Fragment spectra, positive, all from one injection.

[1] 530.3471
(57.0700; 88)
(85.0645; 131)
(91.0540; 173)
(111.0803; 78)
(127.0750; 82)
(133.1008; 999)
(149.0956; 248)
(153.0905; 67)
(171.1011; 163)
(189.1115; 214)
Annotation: C31H48NO6+; most likely C31H44O6 as [M+NH4]+. No structure assigned. Confidence 0.90. Observed at 8.3 min.
Assigned peaks: 57.0700: C4H9+; 85.0645: C5H9O+; 91.0540: C7H7+; 111.0803: C7H11O+; 127.0750: C7H11O2+; 133.1008: C10H13+; 149.0956: C10H13O+; 153.0905: C9H13O2+; 171.1011: C9H15O3+; 189.1115: C9H17O4+

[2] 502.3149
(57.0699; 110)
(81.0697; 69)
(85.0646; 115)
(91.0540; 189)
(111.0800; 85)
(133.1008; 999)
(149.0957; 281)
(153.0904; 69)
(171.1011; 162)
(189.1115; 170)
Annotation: [M+NH4]+ of C29H40O6; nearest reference CCCc1ccc(C2OC(C(O)CO)C3OC(c4ccc(CCC)cc4)OC(CCC)C3O2)cc1, or a close isomer. Observed at 8.3 min.
Assigned peaks: 85.0646: C5H9O+; 91.0540: C7H7+; 133.1008: C10H13+; 149.0957: C10H13O+; 153.0904: C9H13O2+; 171.1011: C9H15O3+; 189.1115: C9H17O4+

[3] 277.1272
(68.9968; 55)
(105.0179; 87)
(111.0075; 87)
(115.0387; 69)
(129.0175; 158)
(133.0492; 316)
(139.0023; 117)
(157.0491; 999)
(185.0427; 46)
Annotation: Putatively Triethyl citrate (C12H20O7, [M+H]+): CCOC(=O)CC(O)(CC(=O)OCC)C(=O)OCC No standard was run, so an isomer is possible. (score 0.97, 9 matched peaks). Observed at 8.3 min.
Assigned peaks: 68.9968: C3HO2+; 105.0179: C3H5O4+; 111.0075: C5H3O3+; 115.0387: C5H7O3+; 129.0175: C5H5O4+; 133.0492: C5H9O4+; 157.0491: C7H9O4+

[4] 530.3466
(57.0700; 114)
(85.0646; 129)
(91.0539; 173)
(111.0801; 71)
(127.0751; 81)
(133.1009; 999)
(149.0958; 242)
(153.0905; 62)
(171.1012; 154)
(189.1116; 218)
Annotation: C31H48NO6+; most likely C31H44O6 as [M+NH4]+. No structure assigned. Likely class: Benzene and substituted derivatives. Confidence 0.90. Observed at 8.4 min.
Assigned peaks: 57.0700: C4H9+; 85.0646: C5H9O+; 91.0539: C7H7+; 111.0801: C7H11O+; 127.0751: C7H11O2+; 133.1009: C10H13+; 149.0958: C10H13O+; 153.0905: C9H13O2+; 171.1012: C9H15O3+; 189.1116: C9H17O4+

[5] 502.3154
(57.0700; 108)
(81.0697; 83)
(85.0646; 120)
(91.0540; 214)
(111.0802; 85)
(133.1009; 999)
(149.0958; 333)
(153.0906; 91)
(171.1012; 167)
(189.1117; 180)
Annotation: C29H40O6, [M+NH4]+: CCCc1ccc(C2OC(C(O)CO)C3OC(c4ccc(CCC)cc4)OC(CCC)C3O2)cc1 or an isomer (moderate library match). Observed at 8.4 min.
Assigned peaks: 85.0646: C5H9O+; 91.0540: C7H7+; 133.1009: C10H13+; 149.0958: C10H13O+; 153.0906: C9H13O2+; 171.1012: C9H15O3+; 189.1117: C9H17O4+

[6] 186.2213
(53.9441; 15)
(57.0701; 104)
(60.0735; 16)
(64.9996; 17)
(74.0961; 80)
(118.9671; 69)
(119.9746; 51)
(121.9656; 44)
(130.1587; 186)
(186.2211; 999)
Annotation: Ion formula C12H28N+; adduct and structure open. Confidence 1.00. Observed at 8.4 min.
Assigned peaks: 57.0701: C4H9+; 74.0961: C4H12N+; 130.1587: C8H20N+ (loss of C4H8); 186.2211: C12H28N+ precursor

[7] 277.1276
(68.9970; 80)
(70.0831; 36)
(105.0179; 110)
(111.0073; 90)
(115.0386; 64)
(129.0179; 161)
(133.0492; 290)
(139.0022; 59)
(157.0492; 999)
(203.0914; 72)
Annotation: Level 2: Triethyl citrate | C12H20O7 | [M+H]+ | O(CC)C(=O)C(O)(CC(=O)OCC)CC(=O)OCC. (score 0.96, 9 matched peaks). Observed at 8.4 min.
Assigned peaks: 68.9970: C3HO2+; 105.0179: C3H5O4+; 111.0073: C5H3O3+; 115.0386: C5H7O3+; 129.0179: C5H5O4+; 133.0492: C5H9O4+; 157.0492: C7H9O4+; 203.0914: C9H15O5+ (loss of C3H6O2)

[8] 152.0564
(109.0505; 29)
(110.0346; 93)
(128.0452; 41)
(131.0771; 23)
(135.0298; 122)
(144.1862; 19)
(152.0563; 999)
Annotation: Ion formula C5H6N5O+; adduct and structure open. Confidence 1.00. Observed at 8.4 min.
Assigned peaks: 109.0505: C4H5N4+ (loss of HNCO); 110.0346: C4H4N3O+ (loss of CH2N2); 135.0298: C5H3N4O+ (loss of NH3); 152.0563: C5H6N5O+ precursor

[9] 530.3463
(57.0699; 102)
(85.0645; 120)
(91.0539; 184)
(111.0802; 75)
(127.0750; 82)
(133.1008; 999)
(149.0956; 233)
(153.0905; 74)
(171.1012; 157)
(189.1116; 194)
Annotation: C31H48NO6+; most likely C31H44O6 as [M+NH4]+. No structure assigned. Confidence 0.90. Observed at 8.4 min.
Assigned peaks: 57.0699: C4H9+; 85.0645: C5H9O+; 91.0539: C7H7+; 111.0802: C7H11O+; 127.0750: C7H11O2+; 133.1008: C10H13+; 149.0956: C10H13O+; 153.0905: C9H13O2+; 171.1012: C9H15O3+; 189.1116: C9H17O4+

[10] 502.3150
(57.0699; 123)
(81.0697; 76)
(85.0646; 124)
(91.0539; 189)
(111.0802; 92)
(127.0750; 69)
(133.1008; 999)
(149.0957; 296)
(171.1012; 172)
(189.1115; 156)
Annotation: Level 3: C29H40O6 | [M+NH4]+ | C(O)(CO)C1OC(c2ccc(CCC)cc2)OC2C(CCC)OC(c3ccc(CCC)cc3)OC12 or isomer. Observed at 8.4 min.
Assigned peaks: 85.0646: C5H9O+; 91.0539: C7H7+; 133.1008: C10H13+; 149.0957: C10H13O+; 171.1012: C9H15O3+; 189.1115: C9H17O4+

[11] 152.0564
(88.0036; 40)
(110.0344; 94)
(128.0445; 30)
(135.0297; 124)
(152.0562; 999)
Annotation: Ion formula C5H6N5O+; adduct and structure open. Confidence 1.00. Observed at 8.5 min.
Assigned peaks: 110.0344: C4H4N3O+ (loss of CH2N2); 135.0297: C5H3N4O+ (loss of NH3); 152.0562: C5H6N5O+ precursor

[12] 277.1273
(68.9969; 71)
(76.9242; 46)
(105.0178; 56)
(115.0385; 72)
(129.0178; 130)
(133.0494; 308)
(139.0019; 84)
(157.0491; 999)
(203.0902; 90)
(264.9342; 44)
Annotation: Triethyl citrate, C12H20O7, [M+H]+, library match (level 2). SMILES O(CC)C(=O)C(O)(CC(=O)OCC)CC(=O)OCC. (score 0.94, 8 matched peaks). Observed at 8.5 min.
Assigned peaks: 68.9969: C3HO2+; 105.0178: C3H5O4+; 115.0385: C5H7O3+; 129.0178: C5H5O4+; 133.0494: C5H9O4+; 157.0491: C7H9O4+; 203.0902: C9H15O5+ (loss of C3H6O2)

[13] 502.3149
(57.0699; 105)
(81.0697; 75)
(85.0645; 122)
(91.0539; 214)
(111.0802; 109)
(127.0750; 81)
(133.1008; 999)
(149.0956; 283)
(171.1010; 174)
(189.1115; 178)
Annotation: C29H40O6, [M+NH4]+: CCCc1ccc(C2OC(C(O)CO)C3OC(c4ccc(CCC)cc4)OC(CCC)C3O2)cc1 or an isomer (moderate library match). Observed at 8.5 min.
Assigned peaks: 85.0645: C5H9O+; 91.0539: C7H7+; 133.1008: C10H13+; 149.0956: C10H13O+; 171.1010: C9H15O3+; 189.1115: C9H17O4+

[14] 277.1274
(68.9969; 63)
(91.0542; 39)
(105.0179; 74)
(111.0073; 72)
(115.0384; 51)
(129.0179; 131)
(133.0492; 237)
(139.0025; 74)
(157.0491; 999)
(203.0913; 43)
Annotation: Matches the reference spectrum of Triethyl citrate. Formula C12H20O7, ion [M+H]+, structure OC(CC(=O)OCC)(CC(=O)OCC)C(=O)OCC. No standard was run, so an isomer is possible. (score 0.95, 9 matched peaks). Observed at 8.5 min.
Assigned peaks: 68.9969: C3HO2+; 105.0179: C3H5O4+; 111.0073: C5H3O3+; 115.0384: C5H7O3+; 129.0179: C5H5O4+; 133.0492: C5H9O4+; 157.0491: C7H9O4+; 203.0913: C9H15O5+ (loss of C3H6O2)

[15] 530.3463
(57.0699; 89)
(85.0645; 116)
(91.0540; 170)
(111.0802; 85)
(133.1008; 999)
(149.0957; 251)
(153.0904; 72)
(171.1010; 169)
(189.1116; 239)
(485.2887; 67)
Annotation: C31H48NO6+; most likely C31H44O6 as [M+NH4]+. No structure assigned. Confidence 0.90. Observed at 8.5 min.
Assigned peaks: 57.0699: C4H9+; 85.0645: C5H9O+; 91.0540: C7H7+; 111.0802: C7H11O+; 133.1008: C10H13+; 149.0957: C10H13O+; 153.0904: C9H13O2+; 171.1010: C9H15O3+; 189.1116: C9H17O4+; 485.2887: C29H41O6+ (loss of C2H7N)

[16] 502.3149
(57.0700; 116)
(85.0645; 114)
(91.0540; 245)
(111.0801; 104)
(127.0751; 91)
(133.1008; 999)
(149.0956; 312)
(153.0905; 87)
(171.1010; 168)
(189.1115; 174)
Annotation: C29H40O6, [M+NH4]+: CCCc1ccc(C2OC(C(O)CO)C3OC(c4ccc(CCC)cc4)OC(CCC)C3O2)cc1 or an isomer (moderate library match). Observed at 8.6 min.
Assigned peaks: 85.0645: C5H9O+; 91.0540: C7H7+; 133.1008: C10H13+; 149.0956: C10H13O+; 153.0905: C9H13O2+; 171.1010: C9H15O3+; 189.1115: C9H17O4+

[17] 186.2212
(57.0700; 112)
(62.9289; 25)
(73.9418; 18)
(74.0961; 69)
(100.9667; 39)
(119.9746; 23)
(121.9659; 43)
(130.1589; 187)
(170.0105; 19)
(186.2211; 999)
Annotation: Ion formula C12H28N+; adduct and structure open. Likely class: Organonitrogen compounds. Confidence 1.00. Observed at 8.6 min.
Assigned peaks: 57.0700: C4H9+; 74.0961: C4H12N+; 130.1589: C8H20N+ (loss of C4H8); 186.2211: C12H28N+ precursor

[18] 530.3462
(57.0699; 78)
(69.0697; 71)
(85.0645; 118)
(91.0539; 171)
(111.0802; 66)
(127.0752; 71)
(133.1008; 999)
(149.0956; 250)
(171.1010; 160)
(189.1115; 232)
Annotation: C31H48NO6+; most likely C31H44O6 as [M+NH4]+. No structure assigned. Likely class: Benzene and substituted derivatives. Confidence 0.90. Observed at 8.6 min.
Assigned peaks: 57.0699: C4H9+; 69.0697: C5H9+; 85.0645: C5H9O+; 91.0539: C7H7+; 111.0802: C7H11O+; 127.0752: C7H11O2+; 133.1008: C10H13+; 149.0956: C10H13O+; 171.1010: C9H15O3+; 189.1115: C9H17O4+

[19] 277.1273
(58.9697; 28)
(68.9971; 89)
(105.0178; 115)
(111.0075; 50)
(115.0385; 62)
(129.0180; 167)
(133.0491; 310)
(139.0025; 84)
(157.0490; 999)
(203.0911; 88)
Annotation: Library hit: Triethyl citrate; C12H20O7; [M+H]+; CCOC(=O)CC(O)(CC(=O)OCC)C(=O)OCC. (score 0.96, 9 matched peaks). Observed at 8.6 min.
Assigned peaks: 68.9971: C3HO2+; 105.0178: C3H5O4+; 111.0075: C5H3O3+; 115.0385: C5H7O3+; 129.0180: C5H5O4+; 133.0491: C5H9O4+; 157.0490: C7H9O4+; 203.0911: C9H15O5+ (loss of C3H6O2)

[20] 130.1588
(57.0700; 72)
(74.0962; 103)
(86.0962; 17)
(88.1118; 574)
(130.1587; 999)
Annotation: Ion formula C8H20N+; adduct and structure open. Possibly formed in the source. Confidence 1.00. Observed at 8.6 min.
Assigned peaks: 57.0700: C4H9+ (loss of C4H11N); 74.0962: C4H12N+ (loss of C4H8); 88.1118: C5H14N+ (loss of C3H6); 130.1587: C8H20N+ precursor

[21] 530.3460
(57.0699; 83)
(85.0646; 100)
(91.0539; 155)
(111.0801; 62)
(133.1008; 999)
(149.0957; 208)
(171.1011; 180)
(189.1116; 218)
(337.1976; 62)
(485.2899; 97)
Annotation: C31H48NO6+; most likely C31H44O6 as [M+NH4]+. No structure assigned. Confidence 0.90. Observed at 8.7 min.
Assigned peaks: 57.0699: C4H9+; 85.0646: C5H9O+; 91.0539: C7H7+; 111.0801: C7H11O+; 133.1008: C10H13+; 149.0957: C10H13O+; 171.1011: C9H15O3+; 189.1116: C9H17O4+; 485.2899: C29H41O6+ (loss of C2H7N)

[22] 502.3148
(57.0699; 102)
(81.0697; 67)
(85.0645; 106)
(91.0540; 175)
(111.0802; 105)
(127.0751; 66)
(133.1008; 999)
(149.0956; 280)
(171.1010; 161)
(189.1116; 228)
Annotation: Level 3: C29H40O6 | [M+NH4]+ | C(CC)c1ccc(C2OC(C(O)CO)C3OC(c4ccc(CCC)cc4)OC(CCC)C3O2)cc1 or isomer. Observed at 8.7 min.
Assigned peaks: 85.0645: C5H9O+; 91.0540: C7H7+; 133.1008: C10H13+; 149.0956: C10H13O+; 171.1010: C9H15O3+; 189.1116: C9H17O4+

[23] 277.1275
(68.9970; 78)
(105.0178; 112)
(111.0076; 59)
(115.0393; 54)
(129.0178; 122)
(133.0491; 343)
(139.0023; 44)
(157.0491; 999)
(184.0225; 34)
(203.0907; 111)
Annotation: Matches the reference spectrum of Triethyl citrate. Formula C12H20O7, ion [M+H]+, structure CCOC(=O)CC(O)(CC(=O)OCC)C(=O)OCC. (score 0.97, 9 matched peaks). Observed at 8.7 min.
Assigned peaks: 68.9970: C3HO2+; 105.0178: C3H5O4+; 111.0076: C5H3O3+; 115.0393: C5H7O3+; 129.0178: C5H5O4+; 133.0491: C5H9O4+; 157.0491: C7H9O4+; 203.0907: C9H15O5+ (loss of C3H6O2)

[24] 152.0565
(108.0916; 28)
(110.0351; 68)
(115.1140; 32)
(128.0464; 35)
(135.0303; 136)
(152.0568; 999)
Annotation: Ion formula C5H6N5O+; adduct and structure open. Confidence 1.00. Observed at 8.7 min.
Assigned peaks: 110.0351: C4H4N3O+ (loss of CH2N2); 135.0303: C5H3N4O+ (loss of NH3); 152.0568: C5H6N5O+ precursor

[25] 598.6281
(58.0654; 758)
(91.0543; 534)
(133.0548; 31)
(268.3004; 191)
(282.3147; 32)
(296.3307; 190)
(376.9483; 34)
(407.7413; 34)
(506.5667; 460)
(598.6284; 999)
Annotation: C42H80N+; most likely C42H80N as [M]+. No structure assigned. Confidence 0.95. Observed at 8.7 min.
Assigned peaks: 58.0654: C3H8N+; 91.0543: C7H7+; 268.3004: C18H38N+; 282.3147: C19H40N+; 296.3307: C20H42N+; 506.5667: C35H72N+ (loss of C7H8); 598.6284: C42H80N+ precursor
Candidates for C42H80N [M]+, with the chance of each: CCCCCCCCCCCCCCCCCC[N+](C)(CCCCCCCCCCCCCCCC)Cc1ccccc1 (in silico), p=19%; benzyl-di(heptadecyl)-methylazanium, CCCCCCCCCCCCCCCCC[N+](C)(CCCCCCCCCCCCCCCCC)Cc1ccccc1, p=7%; other, p=74%

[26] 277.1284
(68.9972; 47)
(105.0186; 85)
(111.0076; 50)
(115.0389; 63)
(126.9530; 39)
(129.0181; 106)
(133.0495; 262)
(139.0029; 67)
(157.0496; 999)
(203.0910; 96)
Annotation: Level 2: Triethyl citrate | C12H20O7 | [M+H]+ | CCOC(=O)CC(O)(CC(=O)OCC)C(=O)OCC Regioisomers cannot be ruled out by MS2. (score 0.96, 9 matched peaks). Observed at 8.7 min.
Assigned peaks: 68.9972: C3HO2+; 105.0186: C3H5O4+; 111.0076: C5H3O3+; 115.0389: C5H7O3+; 129.0181: C5H5O4+; 133.0495: C5H9O4+; 157.0496: C7H9O4+; 203.0910: C9H15O5+ (loss of C3H6O2)

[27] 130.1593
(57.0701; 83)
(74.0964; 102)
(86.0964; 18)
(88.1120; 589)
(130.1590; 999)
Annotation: Ion formula C8H20N+; adduct and structure open. Likely class: Organonitrogen compounds. Possibly formed in the source. Confidence 1.00. Observed at 8.7 min.
Assigned peaks: 57.0701: C4H9+ (loss of C4H11N); 74.0964: C4H12N+ (loss of C4H8); 88.1120: C5H14N+ (loss of C3H6); 130.1590: C8H20N+ precursor

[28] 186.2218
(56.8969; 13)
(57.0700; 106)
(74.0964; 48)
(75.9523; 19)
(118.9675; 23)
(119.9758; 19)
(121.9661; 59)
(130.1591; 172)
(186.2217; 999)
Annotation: Ion formula C12H28N+; adduct and structure open. Confidence 1.00. Observed at 8.7 min.
Assigned peaks: 57.0700: C4H9+; 74.0964: C4H12N+; 130.1591: C8H20N+ (loss of C4H8); 186.2217: C12H28N+ precursor

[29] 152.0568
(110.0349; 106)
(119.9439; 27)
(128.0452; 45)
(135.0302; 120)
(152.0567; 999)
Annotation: Ion formula C5H6N5O+; adduct and structure open. Confidence 1.00. Observed at 8.8 min.
Assigned peaks: 110.0349: C4H4N3O+ (loss of CH2N2); 135.0302: C5H3N4O+ (loss of NH3); 152.0567: C5H6N5O+ precursor

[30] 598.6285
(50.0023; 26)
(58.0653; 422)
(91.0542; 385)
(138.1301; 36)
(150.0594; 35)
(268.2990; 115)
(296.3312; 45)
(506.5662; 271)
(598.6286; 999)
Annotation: C42H80N+; most likely C42H80N as [M]+. No structure assigned. Likely class: Benzene and substituted derivatives. Confidence 0.94. Observed at 8.8 min.
Assigned peaks: 50.0023: C3N+; 58.0653: C3H8N+; 91.0542: C7H7+; 268.2990: C18H38N+; 296.3312: C20H42N+; 506.5662: C35H72N+ (loss of C7H8); 598.6286: C42H80N+ precursor
Candidates for C42H80N [M]+, with the chance of each: CCCCCCCCCCCCCCCCCC[N+](C)(CCCCCCCCCCCCCCCC)Cc1ccccc1 (in silico), p=19%; benzyl-di(heptadecyl)-methylazanium, CCCCCCCCCCCCCCCCC[N+](C)(CCCCCCCCCCCCCCCCC)Cc1ccccc1, p=7%; other, p=74%

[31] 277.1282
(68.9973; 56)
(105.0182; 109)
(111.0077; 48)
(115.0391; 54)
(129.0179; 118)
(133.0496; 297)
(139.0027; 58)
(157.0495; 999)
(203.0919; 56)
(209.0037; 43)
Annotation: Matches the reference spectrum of Triethyl citrate. Formula C12H20O7, ion [M+H]+, structure CCOC(=O)CC(O)(CC(=O)OCC)C(=O)OCC. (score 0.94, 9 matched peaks). Observed at 8.8 min.
Assigned peaks: 68.9973: C3HO2+; 105.0182: C3H5O4+; 111.0077: C5H3O3+; 115.0391: C5H7O3+; 129.0179: C5H5O4+; 133.0496: C5H9O4+; 157.0495: C7H9O4+; 203.0919: C9H15O5+ (loss of C3H6O2)

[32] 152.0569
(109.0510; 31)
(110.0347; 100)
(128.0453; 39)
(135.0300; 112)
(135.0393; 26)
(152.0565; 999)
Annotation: Ion formula C5H6N5O+; adduct and structure open. Confidence 1.00. Observed at 8.8 min.
Assigned peaks: 109.0510: C4H5N4+ (loss of HNCO); 110.0347: C4H4N3O+ (loss of CH2N2); 135.0300: C5H3N4O+ (loss of NH3); 152.0565: C5H6N5O+ precursor

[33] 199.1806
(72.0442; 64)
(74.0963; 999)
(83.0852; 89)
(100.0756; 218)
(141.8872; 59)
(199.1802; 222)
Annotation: C11H23N2O+; most likely C11H22N2O as [M+H]+. No structure assigned. Confidence 0.96. Observed at 8.8 min.
Assigned peaks: 72.0442: C3H6NO+; 74.0963: C4H12N+; 83.0852: C6H11+; 100.0756: C5H10NO+ (loss of C6H13N); 199.1802: C11H23N2O+ precursor
Candidates for C11H22N2O [M+H]+, with the chance of each: 3-cyclohexyl-1,1-diethylurea, CCN(CC)C(=O)NC1CCCCC1, p=20%; other, p=80%

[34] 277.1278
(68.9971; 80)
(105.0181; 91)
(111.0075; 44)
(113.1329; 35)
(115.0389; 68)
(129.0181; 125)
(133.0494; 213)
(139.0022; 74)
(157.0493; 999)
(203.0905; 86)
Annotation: C12H20O7, seen as [M+H]+. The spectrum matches Triethyl citrate, CCOC(=O)CC(O)(CC(=O)OCC)C(=O)OCC (MSI level 2). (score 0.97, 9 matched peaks). Observed at 8.9 min.
Assigned peaks: 68.9971: C3HO2+; 105.0181: C3H5O4+; 111.0075: C5H3O3+; 115.0389: C5H7O3+; 129.0181: C5H5O4+; 133.0494: C5H9O4+; 157.0493: C7H9O4+; 203.0905: C9H15O5+ (loss of C3H6O2)

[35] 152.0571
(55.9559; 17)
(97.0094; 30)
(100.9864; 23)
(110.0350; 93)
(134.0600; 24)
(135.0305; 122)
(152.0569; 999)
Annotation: Ion formula C5H6N5O+; adduct and structure open. Confidence 1.00. Observed at 8.9 min.
Assigned peaks: 110.0350: C4H4N3O+ (loss of CH2N2); 135.0305: C5H3N4O+ (loss of NH3); 152.0569: C5H6N5O+ precursor

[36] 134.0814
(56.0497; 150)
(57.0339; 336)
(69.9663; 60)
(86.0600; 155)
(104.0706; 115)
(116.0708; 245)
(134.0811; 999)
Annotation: C5H12NO3+; most likely C5H11NO3 as [M+H]+. No structure assigned. Confidence 0.93. Observed at 8.9 min.
Assigned peaks: 56.0497: C3H6N+ (loss of C2H6O3); 57.0339: C3H5O+ (loss of C2H7NO2); 86.0600: C4H8NO+ (loss of CH4O2); 104.0706: C4H10NO2+ (loss of CH2O); 116.0708: C5H10NO2+ (loss of H2O); 134.0811: C5H12NO3+ precursor
Candidates for C5H11NO3 [M+H]+, with the chance of each: [4-(hydroxymethyl)-1,3-oxazolidin-4-yl]methanol, OCC1(CO)COCN1, p=30%; 6-amino-1,3-dioxepan-5-ol, NC1COCOCC1O, p=5%; other, p=65%

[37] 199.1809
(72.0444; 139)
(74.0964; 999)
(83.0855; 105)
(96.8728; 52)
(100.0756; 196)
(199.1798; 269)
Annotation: C11H23N2O+; most likely C11H22N2O as [M+H]+. No structure assigned. Confidence 0.96. Observed at 8.9 min.
Assigned peaks: 72.0444: C3H6NO+; 74.0964: C4H12N+; 83.0855: C6H11+; 100.0756: C5H10NO+ (loss of C6H13N); 199.1798: C11H23N2O+ precursor
Candidates for C11H22N2O [M+H]+, with the chance of each: 3-cyclohexyl-1,1-diethylurea, CCN(CC)C(=O)NC1CCCCC1, p=20%; other, p=80%

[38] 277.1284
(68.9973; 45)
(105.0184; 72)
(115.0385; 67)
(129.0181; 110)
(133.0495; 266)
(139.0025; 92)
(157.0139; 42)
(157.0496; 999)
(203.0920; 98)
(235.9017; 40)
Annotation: C12H20O7, seen as [M+H]+. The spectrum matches Triethyl citrate, C(C)OC(=O)CC(O)(CC(=O)OCC)C(=O)OCC (MSI level 2). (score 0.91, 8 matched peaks). Observed at 8.9 min.
Assigned peaks: 68.9973: C3HO2+; 105.0184: C3H5O4+; 115.0385: C5H7O3+; 129.0181: C5H5O4+; 133.0495: C5H9O4+; 157.0496: C7H9O4+; 203.0920: C9H15O5+ (loss of C3H6O2)

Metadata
Species: Mus musculus
Acquired on: Q Exactive
Material: feces
Strain: C57BL/6J
Method: Q Exactive
Project: Hyperglycemic Gut Antibiotic Resilience
Tags: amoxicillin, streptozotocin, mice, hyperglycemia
